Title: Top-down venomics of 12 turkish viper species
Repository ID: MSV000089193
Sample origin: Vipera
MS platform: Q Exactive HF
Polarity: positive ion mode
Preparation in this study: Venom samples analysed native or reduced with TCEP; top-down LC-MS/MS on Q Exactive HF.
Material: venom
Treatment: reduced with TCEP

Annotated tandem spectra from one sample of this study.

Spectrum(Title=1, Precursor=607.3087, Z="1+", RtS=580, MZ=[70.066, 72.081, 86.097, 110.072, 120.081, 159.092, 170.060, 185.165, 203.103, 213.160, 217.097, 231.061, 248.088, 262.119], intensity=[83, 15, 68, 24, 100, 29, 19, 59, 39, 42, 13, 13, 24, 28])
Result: Assigned ions: 120.081 C8H10N+, 86.097 C5H12N+, 70.066 C4H8N+. C28H43N6O9+; most likely C28H42N6O9 as [M+H]+. No structure assigned. Confidence 0.99.

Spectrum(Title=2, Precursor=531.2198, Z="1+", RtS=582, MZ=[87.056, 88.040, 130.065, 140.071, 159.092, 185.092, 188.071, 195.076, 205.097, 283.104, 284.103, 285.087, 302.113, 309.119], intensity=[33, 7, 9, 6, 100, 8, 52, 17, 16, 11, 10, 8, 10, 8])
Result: Assigned ions: 283.104 C11H15N4O5+, 205.097 C11H13N2O2+, 195.076 C9H11N2O3+, 188.071 C11H10NO2+, 159.092 C10H11N2+, 87.056 C3H7N2O+. C24H31N6O8+; most likely C24H30N6O8 as [M+H]+. No structure assigned. Confidence 0.99.
Candidates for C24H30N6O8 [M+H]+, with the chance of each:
  0.17 CC(O)C(NC(=O)C1CCC(=O)N1)C(=O)NC(CC(N)=O)C(=O)NC(Cc1c[nH]c2ccccc12)C(=O)O (in silico)
  0.83 other

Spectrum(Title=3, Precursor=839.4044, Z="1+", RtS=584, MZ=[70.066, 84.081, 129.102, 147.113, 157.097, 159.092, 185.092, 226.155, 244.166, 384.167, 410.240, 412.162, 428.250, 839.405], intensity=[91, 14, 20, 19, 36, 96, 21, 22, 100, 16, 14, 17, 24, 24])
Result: Peaks explained: 244.166 C11H22N3O3+, 159.092 C10H11N2+. Composition C39H55N10O11+; not identified further. Likely class: Peptidomimetics. Confidence 0.93.

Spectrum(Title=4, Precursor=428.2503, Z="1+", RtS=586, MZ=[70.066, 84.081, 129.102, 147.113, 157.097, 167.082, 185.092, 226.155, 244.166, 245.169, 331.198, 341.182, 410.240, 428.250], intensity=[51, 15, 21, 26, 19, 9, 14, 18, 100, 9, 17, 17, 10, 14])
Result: Fragment formulas: 244.166 C11H22N3O3+, 157.097 C7H13N2O2+, 147.113 C6H15N2O2+, 70.066 C4H8N+. C19H34N5O6+; most likely C19H33N5O6 as [M+H]+. No structure assigned. Confidence 1.00.
Candidates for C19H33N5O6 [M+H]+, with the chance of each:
  0.10 NCCCCC(NC(=O)C1CCCN1C(=O)C(CO)NC(=O)C1CCCN1)C(=O)O (in silico)
  0.90 other

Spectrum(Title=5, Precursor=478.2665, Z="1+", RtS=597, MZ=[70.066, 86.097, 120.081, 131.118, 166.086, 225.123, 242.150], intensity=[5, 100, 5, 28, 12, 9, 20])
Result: Peaks explained: 242.150 C11H20N3O3+, 225.123 C11H17N2O3+, 166.086 C9H12NO2+, 131.118 C6H15N2O+, 86.097 C5H12N+, 70.066 C4H8N+. C23H36N5O6+; most likely C23H35N5O6 as [M+H]+. No structure assigned. Confidence 1.00.
Candidates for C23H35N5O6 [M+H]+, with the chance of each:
  0.21 CCC(C)C(N)C(=O)NC(CCC(N)=O)C(=O)NC(C)C(=O)NC(Cc1ccccc1)C(=O)O (in silico)
  0.79 other

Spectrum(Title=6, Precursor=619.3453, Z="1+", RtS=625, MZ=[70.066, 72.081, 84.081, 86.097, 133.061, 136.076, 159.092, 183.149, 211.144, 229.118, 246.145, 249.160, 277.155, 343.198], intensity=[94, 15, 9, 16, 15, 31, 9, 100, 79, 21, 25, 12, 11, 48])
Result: Fragments: 211.144 C11H19N2O2+, 183.149 C10H19N2O+, 70.066 C4H8N+. C30H47N6O8+; most likely C30H46N6O8 as [M+H]+. No structure assigned. Confidence 0.99.

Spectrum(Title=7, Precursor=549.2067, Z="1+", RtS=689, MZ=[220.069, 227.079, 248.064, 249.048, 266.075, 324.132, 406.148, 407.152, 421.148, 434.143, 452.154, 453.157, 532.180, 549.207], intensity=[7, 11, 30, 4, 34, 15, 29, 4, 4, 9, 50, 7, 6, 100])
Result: Fragments: 452.154 C20H23N5NaO6+, 406.148 C19H21N5NaO4+, 324.132 C16H19N3NaO3+, 266.075 C9H13N3NaO5+, 248.064 C9H11N3NaO4+, 227.079 C11H12N2NaO2+. C25H30N6NaO7+; most likely C25H30N6O7 as [M+Na]+. No structure assigned. Confidence 0.99.
Candidates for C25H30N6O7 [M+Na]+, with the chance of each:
  0.16 NC(=O)CC(NC(=O)C1CCC(=O)N1)C(=O)NC(Cc1c[nH]c2ccccc12)C(=O)N1CCCC1C(=O)O (in silico)
  0.84 other

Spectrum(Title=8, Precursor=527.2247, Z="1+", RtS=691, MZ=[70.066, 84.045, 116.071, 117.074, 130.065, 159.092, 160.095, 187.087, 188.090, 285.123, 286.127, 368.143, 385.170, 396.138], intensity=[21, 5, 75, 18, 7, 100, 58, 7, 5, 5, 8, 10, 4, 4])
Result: Peaks explained: 159.092 C10H11N2+, 130.065 C9H8N+, 116.071 C5H10NO2+, 70.066 C4H8N+. C25H31N6O7+; most likely C25H30N6O7 as [M+H]+. No structure assigned. Confidence 0.98.
Candidates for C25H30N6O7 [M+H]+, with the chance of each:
  0.21 NC(=O)CC(NC(=O)C1CCC(=O)N1)C(=O)NC(Cc1c[nH]c2ccccc12)C(=O)N1CCCC1C(=O)O (in silico)
  0.79 other

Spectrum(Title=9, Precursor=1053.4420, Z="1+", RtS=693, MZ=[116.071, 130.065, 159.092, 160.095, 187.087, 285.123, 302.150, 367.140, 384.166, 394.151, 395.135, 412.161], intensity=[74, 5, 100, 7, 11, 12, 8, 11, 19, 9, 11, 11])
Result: C50H61N12O14+; most likely C25H30N6O7 as [2M+H]+. No structure assigned. Another ion of the same compound would help confirm this. Confidence 0.92.

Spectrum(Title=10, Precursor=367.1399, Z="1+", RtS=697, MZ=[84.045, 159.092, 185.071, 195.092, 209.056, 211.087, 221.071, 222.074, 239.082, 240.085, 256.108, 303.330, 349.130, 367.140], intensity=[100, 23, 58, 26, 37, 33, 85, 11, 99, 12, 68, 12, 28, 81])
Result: Fragments: 239.082 C14H11N2O2+, 84.045 C4H6NO+. Composition C19H19N4O4+; not identified further. Confidence 0.97.

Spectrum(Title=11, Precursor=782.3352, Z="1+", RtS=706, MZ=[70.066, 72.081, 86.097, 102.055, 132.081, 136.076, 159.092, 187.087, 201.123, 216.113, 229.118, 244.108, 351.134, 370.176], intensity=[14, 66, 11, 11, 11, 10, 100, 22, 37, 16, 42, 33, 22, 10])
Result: Main product ions: 159.092 C10H11N2+, 72.081 C4H10N+. C37H48N7O12+; most likely C37H47N7O12 as [M+H]+. No structure assigned. Likely class: Polypeptides. Confidence 0.99.

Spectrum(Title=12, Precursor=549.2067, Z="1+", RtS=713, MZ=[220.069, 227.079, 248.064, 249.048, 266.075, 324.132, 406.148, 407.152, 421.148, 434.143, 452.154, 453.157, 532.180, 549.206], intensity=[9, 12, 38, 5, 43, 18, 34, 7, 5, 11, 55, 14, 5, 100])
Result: C25H30N6NaO7+; most likely C25H30N6O7 as [M+Na]+. No structure assigned. Confidence 0.99.
Candidates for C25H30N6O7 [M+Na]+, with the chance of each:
  0.16 NC(=O)CC(NC(=O)C1CCC(=O)N1)C(=O)NC(Cc1c[nH]c2ccccc12)C(=O)N1CCCC1C(=O)O (in silico)
  0.84 other
